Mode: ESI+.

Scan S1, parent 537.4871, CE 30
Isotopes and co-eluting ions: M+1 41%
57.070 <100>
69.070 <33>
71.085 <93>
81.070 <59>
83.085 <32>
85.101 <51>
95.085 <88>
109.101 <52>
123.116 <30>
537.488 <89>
Composition C34H65O4+; not identified further. Class: Glycerolipids. RT 25.8 min.
Fragment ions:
m/z 57.070 C4H9+
m/z 69.070 C5H9+
m/z 71.085 C5H11+
m/z 81.070 C6H9+
m/z 83.085 C6H11+
m/z 85.101 C6H13+
m/z 95.085 C7H11+
m/z 109.101 C8H13+
m/z 123.116 C9H15+
m/z 537.488 C34H65O4+ (precursor)

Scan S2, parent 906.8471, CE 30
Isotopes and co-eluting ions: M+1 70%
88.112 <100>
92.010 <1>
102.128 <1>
Composition C57H112NO6+; not identified further. RT 25.8 min.

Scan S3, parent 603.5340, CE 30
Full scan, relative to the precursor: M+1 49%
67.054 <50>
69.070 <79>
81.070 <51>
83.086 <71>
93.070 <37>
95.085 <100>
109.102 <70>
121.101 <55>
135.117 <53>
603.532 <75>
Composition C39H71O4+; not identified further. Class: Glycerolipids. RT 25.7 min.
Fragment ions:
m/z 67.054 C5H7+
m/z 69.070 C5H9+
m/z 81.070 C6H9+
m/z 83.086 C6H11+
m/z 93.070 C7H9+
m/z 95.085 C7H11+
m/z 109.102 C8H13+
m/z 121.101 C9H13+
m/z 135.117 C10H15+
m/z 603.532 C39H71O4+ (precursor)

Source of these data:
Sample origin: Mus musculus
Acquired on: Thermo Q Exactive Orbitrap
This injection: genotype: wild type; treatment: branched-chain fatty acid mix (iso-FA 16:0, iso-FA 17:0, anteiso-FA 17:0); time: 96 h; strain: 3T3-L1; material: differentiated adipocytes (cultured cells); dose: 100 uM
Dataset: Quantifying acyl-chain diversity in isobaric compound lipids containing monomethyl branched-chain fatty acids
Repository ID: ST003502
